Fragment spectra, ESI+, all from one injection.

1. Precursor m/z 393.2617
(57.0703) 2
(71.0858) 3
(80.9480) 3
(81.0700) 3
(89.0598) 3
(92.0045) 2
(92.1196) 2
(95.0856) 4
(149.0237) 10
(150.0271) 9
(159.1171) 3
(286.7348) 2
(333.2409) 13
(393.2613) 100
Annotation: Likely formula C21H38O5 ([M+Na]+, ion C21H38NaO5+). Confidence 0.93. Retention 4.5 min.
Peaks: 393.2613: C21H38NaO5+ (precursor) | 333.2409: C19H34NaO3+ | 159.1171: C12H15+ | 95.0856: C7H11+ | 81.0700: C6H9+ | 71.0858: C5H11+ | 57.0703: C4H9+

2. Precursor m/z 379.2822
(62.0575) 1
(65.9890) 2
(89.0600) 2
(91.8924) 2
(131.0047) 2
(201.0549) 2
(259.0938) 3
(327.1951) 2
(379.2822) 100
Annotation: Unassigned. Retention 4.9 min.

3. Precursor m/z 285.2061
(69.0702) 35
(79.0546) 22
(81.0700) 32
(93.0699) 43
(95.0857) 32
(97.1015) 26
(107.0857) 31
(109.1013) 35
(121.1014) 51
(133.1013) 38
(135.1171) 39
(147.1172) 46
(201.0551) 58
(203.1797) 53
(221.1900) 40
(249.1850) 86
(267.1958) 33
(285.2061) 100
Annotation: The ion is C16H29O4+. Confidence 1.00. Retention 4.9 min.
Peaks: 285.2061: C16H29O4+ (precursor) | 267.1958: C16H27O3+ | 249.1850: C16H25O2+ | 221.1900: C15H25O+ | 203.1797: C15H23+ | 147.1172: C11H15+ | 135.1171: C10H15+ | 133.1013: C10H13+ | 121.1014: C9H13+ | 109.1013: C8H13+ | 107.0857: C8H11+ | 97.1015: C7H13+ | 95.0857: C7H11+ | 93.0699: C7H9+ | 81.0700: C6H9+ | 79.0546: C6H7+ | 69.0702: C5H9+

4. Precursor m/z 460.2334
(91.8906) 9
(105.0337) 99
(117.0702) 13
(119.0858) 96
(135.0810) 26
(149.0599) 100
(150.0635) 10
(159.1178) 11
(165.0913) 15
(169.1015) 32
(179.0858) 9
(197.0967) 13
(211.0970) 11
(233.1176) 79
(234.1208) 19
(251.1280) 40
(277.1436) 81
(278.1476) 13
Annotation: Likely formula C25H30O7 ([M+NH4]+, ion C25H34NO7+). Confidence 0.93. Retention 5.3 min.
Peaks: 277.1436: C16H21O4+ | 251.1280: C14H19O4+ | 233.1176: C14H17O3+ | 211.0970: C11H15O4+ | 197.0967: C14H13O+ | 179.0858: C14H11+ | 169.1015: C13H13+ | 165.0913: C10H13O2+ | 159.1178: C12H15+ | 149.0599: C9H9O2+ | 135.0810: C9H11O+ | 119.0858: C9H11+ | 117.0702: C9H9+ | 105.0337: C7H5O+

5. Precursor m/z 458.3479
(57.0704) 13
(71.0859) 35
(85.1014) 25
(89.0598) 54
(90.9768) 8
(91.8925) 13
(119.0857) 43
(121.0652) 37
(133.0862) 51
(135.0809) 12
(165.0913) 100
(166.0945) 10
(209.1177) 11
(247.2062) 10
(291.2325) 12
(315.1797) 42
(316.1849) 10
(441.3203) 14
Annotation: The ion is C25H48NO6+. Confidence 0.97. Retention 5.9 min.
Peaks: 441.3203: C25H45O6+ | 315.1797: C16H27O6+ | 247.2062: C17H27O+ | 209.1177: C12H17O3+ | 165.0913: C10H13O2+ | 135.0809: C9H11O+ | 121.0652: C8H9O+ | 119.0857: C9H11+ | 85.1014: C6H13+ | 71.0859: C5H11+ | 57.0704: C4H9+

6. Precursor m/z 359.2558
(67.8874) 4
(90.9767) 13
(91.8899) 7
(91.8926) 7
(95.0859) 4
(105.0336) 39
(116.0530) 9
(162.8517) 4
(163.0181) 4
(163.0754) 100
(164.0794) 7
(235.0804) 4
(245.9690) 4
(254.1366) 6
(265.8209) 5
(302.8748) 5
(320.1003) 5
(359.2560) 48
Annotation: The ion is C21H36NaO3+. Another ion of the same compound would help confirm this. Confidence 0.97. Retention 6.1 min.
Peaks: 359.2560: C21H36NaO3+ (precursor) | 163.0754: C10H11O2+ | 105.0336: C7H5O+

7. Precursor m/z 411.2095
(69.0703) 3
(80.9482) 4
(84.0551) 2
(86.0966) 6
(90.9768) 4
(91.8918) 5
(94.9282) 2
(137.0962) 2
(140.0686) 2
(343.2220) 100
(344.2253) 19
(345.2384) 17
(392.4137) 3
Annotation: Unknown. Retention 6.1 min.

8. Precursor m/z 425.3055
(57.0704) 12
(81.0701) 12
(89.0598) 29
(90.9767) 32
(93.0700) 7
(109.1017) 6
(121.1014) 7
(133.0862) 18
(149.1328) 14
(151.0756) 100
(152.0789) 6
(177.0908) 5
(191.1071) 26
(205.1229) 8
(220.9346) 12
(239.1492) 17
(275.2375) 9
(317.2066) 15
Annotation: The ion is C28H41O3+. Confidence 0.98. Retention 6.3 min.
Peaks: 275.2375: C19H31O+ | 205.1229: C13H17O2+ | 191.1071: C12H15O2+ | 177.0908: C11H13O2+ | 151.0756: C9H11O2+ | 149.1328: C11H17+ | 121.1014: C9H13+ | 109.1017: C8H13+ | 93.0700: C7H9+ | 81.0701: C6H9+ | 57.0704: C4H9+

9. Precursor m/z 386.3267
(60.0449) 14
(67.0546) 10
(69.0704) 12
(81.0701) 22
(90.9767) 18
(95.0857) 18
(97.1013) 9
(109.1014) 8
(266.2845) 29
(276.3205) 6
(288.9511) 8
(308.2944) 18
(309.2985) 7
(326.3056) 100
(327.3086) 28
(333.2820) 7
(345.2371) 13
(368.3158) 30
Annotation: The ion is C22H44NO4+. Likely class: Carboxylic acids and derivatives. Confidence 1.00. Retention 6.5 min.
Peaks: 368.3158: C22H42NO3+ | 326.3056: C20H40NO2+ | 308.2944: C20H38NO+ | 266.2845: C18H36N+ | 109.1014: C8H13+ | 97.1013: C7H13+ | 95.0857: C7H11+ | 81.0701: C6H9+ | 69.0704: C5H9+ | 67.0546: C5H7+ | 60.0449: C2H6NO+

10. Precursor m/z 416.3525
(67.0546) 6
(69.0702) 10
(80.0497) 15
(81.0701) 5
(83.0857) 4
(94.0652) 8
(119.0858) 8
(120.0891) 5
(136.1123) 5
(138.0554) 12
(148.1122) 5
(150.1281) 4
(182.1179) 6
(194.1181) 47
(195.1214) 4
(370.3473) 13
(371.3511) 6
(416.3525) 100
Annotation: Likely formula C27H45NO2 ([M+H]+, ion C27H46NO2+). Confidence 0.85. Retention 7.6 min.
Peaks: 416.3525: C27H46NO2+ (precursor) | 370.3473: C26H44N+ | 194.1181: C11H16NO2+ | 182.1179: C10H16NO2+ | 150.1281: C10H16N+ | 148.1122: C10H14N+ | 138.0554: C7H8NO2+ | 136.1123: C9H14N+ | 119.0858: C9H11+ | 94.0652: C6H8N+ | 83.0857: C6H11+ | 81.0701: C6H9+ | 80.0497: C5H6N+ | 69.0702: C5H9+ | 67.0546: C5H7+

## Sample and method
Organism: Homo sapiens
Acquired on: Q Exactive
Study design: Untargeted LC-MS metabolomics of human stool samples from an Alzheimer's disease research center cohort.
Material: stool
Study: U19 Stanford ADRC Samples
